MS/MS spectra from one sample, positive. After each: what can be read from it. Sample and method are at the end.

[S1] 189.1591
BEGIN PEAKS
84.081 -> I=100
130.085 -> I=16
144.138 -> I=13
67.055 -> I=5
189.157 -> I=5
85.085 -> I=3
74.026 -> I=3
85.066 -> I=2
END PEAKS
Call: [M+H]+, C9H20N2O2, C[N+](C)(C)CCCCC(N)C(=O)[O-], Nepsilon,nepsilon,nepsilon-trimethyllysine [level 2]. Belongs to Organic acids and derivatives > Carboxylic acids and derivatives. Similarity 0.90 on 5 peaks. RT 0.3 min.
Peak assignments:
189.157 = precursor
144.138 = C8H18NO+ (CH3NO lost)
130.085 = C6H12NO2+ (C3H9N lost)
84.081 = C5H10N+
67.055 = C5H7+

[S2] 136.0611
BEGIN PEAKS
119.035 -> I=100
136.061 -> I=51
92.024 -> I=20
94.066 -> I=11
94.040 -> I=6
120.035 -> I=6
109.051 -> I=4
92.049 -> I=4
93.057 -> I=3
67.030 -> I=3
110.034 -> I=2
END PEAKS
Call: Ion formula C5H6N5+; adduct and structure open. Class: Imidazopyrimidines. RT 0.4 min.
Peak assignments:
136.061 = precursor
119.035 = C5H3N4+ (NH3 lost)
109.051 = C4H5N4+ (HCN lost)
94.040 = C4H4N3+ (CH2N2 lost)
92.024 = C4H2N3+ (CH4N2 lost)

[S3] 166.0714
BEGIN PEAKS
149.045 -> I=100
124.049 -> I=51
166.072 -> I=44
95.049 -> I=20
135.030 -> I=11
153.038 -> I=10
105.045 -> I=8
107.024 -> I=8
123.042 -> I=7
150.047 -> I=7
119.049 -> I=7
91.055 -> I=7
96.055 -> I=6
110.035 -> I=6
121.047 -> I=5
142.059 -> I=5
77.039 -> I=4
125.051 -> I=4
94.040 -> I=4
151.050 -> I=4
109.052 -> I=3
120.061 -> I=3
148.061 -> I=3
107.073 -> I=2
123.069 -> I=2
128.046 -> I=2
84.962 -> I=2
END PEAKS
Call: Ion C6H8N5O+, likely [M+H]+ of C6H7N5O; structure open. Class: Imidazopyrimidines. RT 0.5 min.
Chance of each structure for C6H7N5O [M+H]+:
7-MeG, Cn1cnc2nc(N)nc(O)c21 (35%)
1-Methylguanine, Cn1c(N)nc2nc[nH]c2c1=O (5%)
none of these (60%)
Peak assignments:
166.072 = precursor
149.045 = C6H5N4O+ (NH3 lost)
135.030 = C5H3N4O+ (CH5N lost)
124.049 = C5H6N3O+ (CH2N2 lost)
110.035 = C4H4N3O+ (C2H4N2 lost)
107.024 = C5H3N2O+ (CH5N3 lost)

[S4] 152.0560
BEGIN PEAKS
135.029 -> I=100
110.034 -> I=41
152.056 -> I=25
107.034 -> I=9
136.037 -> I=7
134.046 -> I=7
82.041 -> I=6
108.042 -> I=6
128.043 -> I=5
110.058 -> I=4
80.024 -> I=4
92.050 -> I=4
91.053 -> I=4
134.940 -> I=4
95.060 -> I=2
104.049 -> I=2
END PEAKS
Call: Ion formula C5H6N5O+; adduct and structure open. Class: Imidazopyrimidines. RT 1.1 min.
Peak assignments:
152.056 = precursor
135.029 = C5H3N4O+ (NH3 lost)
134.046 = C5H4N5+ (H2O lost)
110.034 = C4H4N3O+ (CH2N2 lost)
107.034 = C4H3N4+ (CH3NO lost)
80.024 = C3H2N3+ (C2H4N2O lost)

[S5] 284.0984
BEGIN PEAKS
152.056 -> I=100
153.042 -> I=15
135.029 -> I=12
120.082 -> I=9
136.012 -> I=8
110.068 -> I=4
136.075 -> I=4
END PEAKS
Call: Ion C10H14N5O5+, likely [M+H]+ of C10H13N5O5; structure open. Class: Purine nucleosides. RT 1.4 min.
Chance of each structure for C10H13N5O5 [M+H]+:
Guanosine, Nc1nc2c(ncn2C2OC(CO)C(O)C2O)c(=O)[nH]1 (21%)
none of these (79%)
Peak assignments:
152.056 = C5H6N5O+
136.075 = C8H10NO+

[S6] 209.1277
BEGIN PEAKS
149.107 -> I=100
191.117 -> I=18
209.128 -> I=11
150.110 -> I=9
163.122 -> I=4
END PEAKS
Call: Ion formula C11H17N2O2+; adduct and structure open. Possibly formed in the source. RT 3.1 min.
Peak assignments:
209.128 = precursor
191.117 = C11H15N2O+ (H2O lost)
163.122 = C10H15N2+ (CH2O2 lost)
149.107 = C9H13N2+ (C2H4O2 lost)

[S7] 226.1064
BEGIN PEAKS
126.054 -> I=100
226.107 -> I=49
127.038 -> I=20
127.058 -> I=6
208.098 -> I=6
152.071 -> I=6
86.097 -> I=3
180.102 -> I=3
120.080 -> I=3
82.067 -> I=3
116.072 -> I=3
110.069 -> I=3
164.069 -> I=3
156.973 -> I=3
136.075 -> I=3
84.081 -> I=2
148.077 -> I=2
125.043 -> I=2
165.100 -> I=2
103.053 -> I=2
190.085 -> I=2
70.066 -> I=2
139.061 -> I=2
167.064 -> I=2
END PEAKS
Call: Ion C11H16NO4+, likely [M+H]+ of C11H15NO4; structure open. RT 3.1 min.
Chance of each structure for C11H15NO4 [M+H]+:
5-(3-hydroxy-2-methyl-4-oxo-1-pyridinyl)pentanoic acid, Cc1c(O)c(=O)ccn1CCCCC(=O)O (22%)
none of these (78%)
Peak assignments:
226.107 = precursor
127.038 = C6H7O3+ (C5H9NO lost)
126.054 = C6H8NO2+

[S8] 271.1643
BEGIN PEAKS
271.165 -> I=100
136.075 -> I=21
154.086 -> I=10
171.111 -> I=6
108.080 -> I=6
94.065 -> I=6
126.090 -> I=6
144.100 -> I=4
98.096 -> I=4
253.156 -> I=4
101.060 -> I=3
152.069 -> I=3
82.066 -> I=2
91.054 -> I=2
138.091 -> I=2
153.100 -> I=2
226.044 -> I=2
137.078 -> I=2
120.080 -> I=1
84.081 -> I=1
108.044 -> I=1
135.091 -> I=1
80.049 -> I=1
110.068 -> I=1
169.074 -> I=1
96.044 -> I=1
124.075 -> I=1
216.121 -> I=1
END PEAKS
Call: Ion C13H23N2O4+, likely [M+H]+ of C13H22N2O4; structure open. RT 3.4 min.
Chance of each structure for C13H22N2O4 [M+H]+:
O=C(O)CCCCN=CCC=NCCCCC(=O)O (in silico) (10%)
none of these (90%)
Peak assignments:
271.165 = precursor
171.111 = C8H15N2O2+
169.074 = C11H9N2+
154.086 = C8H12NO2+
152.069 = C8H10NO2+
144.100 = C7H14NO2+
138.091 = C8H12NO+
136.075 = C8H10NO+
135.091 = C8H11N2+
126.090 = C7H12NO+
124.075 = C7H10NO+
120.080 = C8H10N+
108.080 = C7H10N+
108.044 = C6H6NO+
101.060 = C5H9O2+
98.096 = C6H12N+
96.044 = C5H6NO+
94.065 = C6H8N+
91.054 = C7H7+
84.081 = C5H10N+
82.066 = C5H8N+
80.049 = C5H6N+

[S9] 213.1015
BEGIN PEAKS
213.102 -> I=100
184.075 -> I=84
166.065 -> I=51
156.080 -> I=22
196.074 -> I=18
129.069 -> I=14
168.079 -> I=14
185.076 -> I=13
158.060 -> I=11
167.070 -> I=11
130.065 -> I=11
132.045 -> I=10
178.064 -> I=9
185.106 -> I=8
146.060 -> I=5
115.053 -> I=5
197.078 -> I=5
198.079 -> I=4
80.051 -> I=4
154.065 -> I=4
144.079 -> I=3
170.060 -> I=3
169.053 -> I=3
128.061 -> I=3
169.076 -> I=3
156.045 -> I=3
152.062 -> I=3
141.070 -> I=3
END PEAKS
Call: Formula C13H12N2O ([M+H]+), rings plus double bonds: 9. No structure assigned. RT 3.5 min.
Peak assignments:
213.102 = precursor
196.074 = C13H10NO+ (NH3 lost)
185.106 = C12H13N2+ (CO lost)
184.075 = C12H10NO+ (CH3N lost)
178.064 = C13H8N+ (H2O + NH3 lost)
170.060 = C11H8NO+ (C2H5N lost)
168.079 = C12H10N+ (CH3NO lost)
166.065 = C12H8N+ (CH5NO lost)
158.060 = C10H8NO+ (C3H5N lost)
156.080 = C11H10N+ (C2H3NO lost)
154.065 = C11H8N+ (C2H5NO lost)
146.060 = C9H8NO+ (C4H5N lost)
144.079 = C10H10N+ (C3H3NO lost)
132.045 = C8H6NO+ (C5H7N lost)
130.065 = C9H8N+ (C4H5NO lost)
129.069 = C10H9+ (C3H4N2O lost)
115.053 = C9H7+ (C4H6N2O lost)

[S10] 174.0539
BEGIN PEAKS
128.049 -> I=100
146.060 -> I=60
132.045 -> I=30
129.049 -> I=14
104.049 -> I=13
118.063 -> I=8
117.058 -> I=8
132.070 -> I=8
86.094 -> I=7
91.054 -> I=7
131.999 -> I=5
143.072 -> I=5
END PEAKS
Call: Ion formula C10H8NO2+; adduct and structure open. Class: Indoles and derivatives. RT 3.7 min.
Chance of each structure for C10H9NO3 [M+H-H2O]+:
(2-oxo-2,3-dihydro-1H-indol-3-yl)acetic acid, O=C(O)CC1C(O)=Nc2ccccc21 (30%)
none of these (70%)
Peak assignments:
146.060 = C9H8NO+ (CO lost)
132.045 = C8H6NO+ (C2H2O lost)
128.049 = C9H6N+ (CH2O2 lost)
104.049 = C7H6N+ (C3H2O2 lost)
91.054 = C7H7+ (C3HNO2 lost)

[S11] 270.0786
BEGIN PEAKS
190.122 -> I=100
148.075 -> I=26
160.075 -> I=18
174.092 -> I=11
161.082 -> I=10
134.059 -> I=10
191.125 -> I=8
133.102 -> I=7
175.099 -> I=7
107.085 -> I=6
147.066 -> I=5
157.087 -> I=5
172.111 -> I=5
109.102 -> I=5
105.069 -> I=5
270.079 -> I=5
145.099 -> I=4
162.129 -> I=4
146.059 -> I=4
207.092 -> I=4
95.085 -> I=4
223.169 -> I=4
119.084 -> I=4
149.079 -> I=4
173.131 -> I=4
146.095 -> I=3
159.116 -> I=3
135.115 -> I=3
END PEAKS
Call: Ion formula C12H16NO4S+; adduct and structure open. RT 3.8 min.
Chance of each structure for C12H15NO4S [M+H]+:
CC1=CC(C)(C)Nc2ccc(OS(=O)(=O)O)cc21 (in silico) (12%)
none of these (88%)
Peak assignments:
270.079 = precursor
190.122 = C12H16NO+ (SO3 lost)
174.092 = C11H12NO+ (CH4O3S lost)
172.111 = C12H14N+ (H2O4S lost)
160.075 = C10H10NO+
148.075 = C9H10NO+
147.066 = C6H11O4+
145.099 = C11H13+
134.059 = C8H8NO+
133.102 = C10H13+
109.102 = C8H13+
107.085 = C8H11+
105.069 = C8H9+

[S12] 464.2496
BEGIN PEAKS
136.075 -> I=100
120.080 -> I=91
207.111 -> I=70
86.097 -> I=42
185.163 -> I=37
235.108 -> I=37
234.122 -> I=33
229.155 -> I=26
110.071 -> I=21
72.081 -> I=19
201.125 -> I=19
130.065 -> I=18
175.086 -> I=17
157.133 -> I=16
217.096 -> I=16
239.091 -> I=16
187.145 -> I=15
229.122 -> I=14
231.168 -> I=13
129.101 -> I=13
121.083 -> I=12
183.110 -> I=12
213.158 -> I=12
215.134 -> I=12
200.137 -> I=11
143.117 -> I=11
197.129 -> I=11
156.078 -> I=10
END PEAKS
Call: Ion C22H34N5O6+, likely [M+H]+ of C22H33N5O6; structure open. Class: Polypeptides. RT 4.0 min.
Chance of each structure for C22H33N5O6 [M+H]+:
CC(C)CC(NC(=O)C(Cc1ccccc1)NC(=O)C(N)CC(N)=O)C(=O)NC(C)C(=O)O (in silico) (11%)
CCC(C)C(NC(=O)C(Cc1ccccc1)NC(=O)C(N)CC(N)=O)C(=O)NC(C)C(=O)O (in silico) (4%)
none of these (85%)
Peak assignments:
235.108 = C12H15N2O3+
234.122 = C12H16N3O2+
229.155 = C11H21N2O3+
229.122 = C15H17O2+
217.096 = C12H13N2O2+
213.158 = C11H21N2O2+
207.111 = C11H15N2O2+
197.129 = C10H17N2O2+
187.145 = C9H19N2O2+
185.163 = C10H21N2O+
175.086 = C10H11N2O+
157.133 = C8H17N2O+
143.117 = C7H15N2O+
136.075 = C8H10NO+
130.065 = C9H8N+
129.101 = C6H13N2O+
120.080 = C8H10N+
110.071 = C5H8N3+
86.097 = C5H12N+
72.081 = C4H10N+

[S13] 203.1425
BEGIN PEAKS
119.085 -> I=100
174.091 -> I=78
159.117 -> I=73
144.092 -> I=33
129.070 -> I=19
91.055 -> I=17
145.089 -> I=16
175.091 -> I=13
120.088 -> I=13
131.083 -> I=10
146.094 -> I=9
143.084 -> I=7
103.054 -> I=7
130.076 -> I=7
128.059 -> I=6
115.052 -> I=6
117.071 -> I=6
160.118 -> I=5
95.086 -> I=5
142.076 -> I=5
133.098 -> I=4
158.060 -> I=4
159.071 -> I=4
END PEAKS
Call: Ion formula C14H19O+; adduct and structure open. RT 4.1 min.
Peak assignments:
159.117 = C12H15+ (C2H4O lost)
143.084 = C11H11+ (C3H8O lost)
129.070 = C10H9+ (C4H10O lost)
119.085 = C9H11+ (C5H8O lost)
103.054 = C8H7+
91.055 = C7H7+

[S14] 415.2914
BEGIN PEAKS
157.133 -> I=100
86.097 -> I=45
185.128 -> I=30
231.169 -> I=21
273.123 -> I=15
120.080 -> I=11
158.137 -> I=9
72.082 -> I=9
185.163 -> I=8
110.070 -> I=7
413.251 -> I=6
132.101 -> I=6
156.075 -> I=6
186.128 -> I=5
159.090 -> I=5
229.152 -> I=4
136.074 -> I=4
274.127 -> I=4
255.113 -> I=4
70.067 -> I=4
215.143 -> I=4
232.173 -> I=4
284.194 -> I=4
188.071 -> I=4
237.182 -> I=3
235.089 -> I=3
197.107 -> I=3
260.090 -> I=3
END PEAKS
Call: Ion C20H39N4O5+, likely [M+H]+ of C20H38N4O5; structure open. Class: Polypeptides. RT 4.1 min.
Peak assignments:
231.169 = C11H23N2O3+
229.152 = C11H21N2O3+
215.143 = C15H19O+
185.163 = C10H21N2O+
185.128 = C9H17N2O2+
159.090 = C10H11N2+
157.133 = C8H17N2O+
156.075 = C6H10N3O2+
132.101 = C6H14NO2+
120.080 = C8H10N+
110.070 = C5H8N3+
86.097 = C5H12N+

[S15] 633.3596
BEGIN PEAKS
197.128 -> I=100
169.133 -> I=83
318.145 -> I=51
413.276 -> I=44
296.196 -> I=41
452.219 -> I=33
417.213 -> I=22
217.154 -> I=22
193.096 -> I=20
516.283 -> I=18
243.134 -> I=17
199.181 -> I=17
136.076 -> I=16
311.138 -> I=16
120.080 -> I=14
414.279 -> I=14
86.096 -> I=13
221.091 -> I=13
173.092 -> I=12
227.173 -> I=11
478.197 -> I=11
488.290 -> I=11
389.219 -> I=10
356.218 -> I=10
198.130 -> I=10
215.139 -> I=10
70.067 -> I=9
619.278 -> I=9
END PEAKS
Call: Ion C31H49N6O8+, likely [M+H]+ of C31H48N6O8; structure open. Class: Polypeptides. RT 4.1 min.
Chance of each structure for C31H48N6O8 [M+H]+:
CC(C)C(NC(=O)C(NC(=O)C(NC(=O)C1CCCN1C(=O)C(Cc1ccc(O)cc1)NC(=O)CN)C(C)C)C(C)C)C(=O)O (in silico) (20%)
none of these (80%)
Peak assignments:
488.290 = C30H38N3O3+
417.213 = C21H29N4O5+
389.219 = C20H29N4O4+
318.145 = C16H20N3O4+
311.138 = C18H19N2O3+
296.196 = C15H26N3O3+
227.173 = C12H23N2O2+
221.091 = C11H13N2O3+
217.154 = C10H21N2O3+
215.139 = C10H19N2O3+
199.181 = C11H23N2O+
197.128 = C10H17N2O2+
193.096 = C10H13N2O2+
173.092 = C7H13N2O3+
169.133 = C9H17N2O+
136.076 = C8H10NO+
120.080 = C8H10N+
86.096 = C5H12N+

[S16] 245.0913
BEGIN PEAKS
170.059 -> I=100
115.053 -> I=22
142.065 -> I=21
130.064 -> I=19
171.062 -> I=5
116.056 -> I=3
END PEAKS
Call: Ion C13H13N2O3+, likely [M+H]+ of C13H12N2O3; structure open. Class: Carboxylic acids and derivatives. RT 4.2 min.
Chance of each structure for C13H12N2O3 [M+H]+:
Indolyl-3-acryloylglycine, O=C(O)CNC(=O)C=Cc1c[nH]c2ccccc12 (30%)
2-[3-(1H-indol-2-yl)prop-2-enoylamino]acetic acid, O=C(O)CNC(=O)C=Cc1cc2ccccc2[nH]1 (18%)
none of these (52%)
Peak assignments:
170.059 = C11H8NO+ (C2H5NO2 lost)
142.065 = C10H8N+
130.064 = C9H8N+
115.053 = C9H7+

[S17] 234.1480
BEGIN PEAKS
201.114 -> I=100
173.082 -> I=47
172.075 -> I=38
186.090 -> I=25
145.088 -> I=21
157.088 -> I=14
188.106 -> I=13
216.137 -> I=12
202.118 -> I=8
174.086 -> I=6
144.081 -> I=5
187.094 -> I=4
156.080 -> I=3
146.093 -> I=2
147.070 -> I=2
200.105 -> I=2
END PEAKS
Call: Ion formula C14H20NO2+; adduct and structure open. Class: Indoles and derivatives. RT 4.2 min.
Peak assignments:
216.137 = C14H18NO+ (H2O lost)
188.106 = C12H14NO+ (C2H6O lost)
186.090 = C12H12NO+ (C2H8O lost)
172.075 = C11H10NO+ (C3H10O lost)
144.081 = C10H10N+ (C4H10O2 lost)

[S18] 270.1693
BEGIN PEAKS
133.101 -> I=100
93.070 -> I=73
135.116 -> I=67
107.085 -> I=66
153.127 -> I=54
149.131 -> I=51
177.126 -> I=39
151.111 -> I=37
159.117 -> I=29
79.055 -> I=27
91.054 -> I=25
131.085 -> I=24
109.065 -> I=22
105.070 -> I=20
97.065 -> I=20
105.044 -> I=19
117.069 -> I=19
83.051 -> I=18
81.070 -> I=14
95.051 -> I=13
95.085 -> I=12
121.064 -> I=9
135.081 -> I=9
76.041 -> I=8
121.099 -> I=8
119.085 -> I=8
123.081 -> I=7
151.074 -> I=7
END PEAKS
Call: Ion formula C14H24NO4+; adduct and structure open. Class: Carboxylic acids and derivatives. RT 4.3 min.
Peak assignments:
177.126 = C12H17O+ (C2H7NO3 lost)
159.117 = C12H15+
153.127 = C10H17O+
151.111 = C10H15O+
151.074 = C9H11O2+
149.131 = C11H17+
135.116 = C10H15+
135.081 = C9H11O+
133.101 = C10H13+
131.085 = C10H11+
123.081 = C8H11O+
121.064 = C8H9O+
119.085 = C9H11+
117.069 = C9H9+
109.065 = C7H9O+
107.085 = C8H11+
105.070 = C8H9+
97.065 = C6H9O+
95.085 = C7H11+
93.070 = C7H9+
91.054 = C7H7+
81.070 = C6H9+

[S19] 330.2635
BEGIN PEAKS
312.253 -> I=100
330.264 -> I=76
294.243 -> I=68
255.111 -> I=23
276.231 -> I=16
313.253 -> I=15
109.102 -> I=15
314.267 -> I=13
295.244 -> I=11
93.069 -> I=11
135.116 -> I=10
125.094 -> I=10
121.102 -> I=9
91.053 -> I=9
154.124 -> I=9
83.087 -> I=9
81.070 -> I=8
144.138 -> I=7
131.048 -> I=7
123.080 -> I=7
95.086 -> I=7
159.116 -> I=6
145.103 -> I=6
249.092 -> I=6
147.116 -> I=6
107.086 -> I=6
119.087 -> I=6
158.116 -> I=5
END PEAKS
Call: Ion C18H36NO4+, likely [M+H]+ of C18H35NO4; structure open. RT 4.5 min.
Peak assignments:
330.264 = precursor
312.253 = C18H34NO3+ (H2O lost)
294.243 = C18H32NO2+ (2 H2O lost)
276.231 = C18H30NO+ (3 H2O lost)
159.116 = C12H15+
158.116 = C8H16NO2+
147.116 = C11H15+
144.138 = C8H18NO+
135.116 = C10H15+
131.048 = C9H7O+
123.080 = C8H11O+
121.102 = C9H13+
109.102 = C8H13+
107.086 = C8H11+
95.086 = C7H11+
93.069 = C7H9+
91.053 = C7H7+
81.070 = C6H9+

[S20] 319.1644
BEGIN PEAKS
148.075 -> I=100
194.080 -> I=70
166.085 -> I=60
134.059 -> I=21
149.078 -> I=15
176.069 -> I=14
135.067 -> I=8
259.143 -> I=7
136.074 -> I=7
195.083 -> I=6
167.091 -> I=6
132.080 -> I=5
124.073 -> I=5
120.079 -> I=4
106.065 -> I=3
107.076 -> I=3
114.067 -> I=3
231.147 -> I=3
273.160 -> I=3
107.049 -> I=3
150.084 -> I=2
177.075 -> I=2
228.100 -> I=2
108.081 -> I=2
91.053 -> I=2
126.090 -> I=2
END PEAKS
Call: Ion C17H23N2O4+, likely [M+H]+ of C17H22N2O4; structure open. RT 4.5 min.
Peak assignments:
259.143 = C15H19N2O2+ (C2H4O2 lost)
194.080 = C10H12NO3+
176.069 = C10H10NO2+
166.085 = C9H12NO2+
148.075 = C9H10NO+
136.074 = C8H10NO+
134.059 = C8H8NO+
132.080 = C9H10N+

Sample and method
Organism or sample type: Mus musculus
Mass spectrometer: maXis
Preparation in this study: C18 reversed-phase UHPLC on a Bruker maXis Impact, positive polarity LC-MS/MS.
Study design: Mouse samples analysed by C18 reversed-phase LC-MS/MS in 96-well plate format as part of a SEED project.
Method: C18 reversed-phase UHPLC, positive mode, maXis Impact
Study: SEED - select analysis files
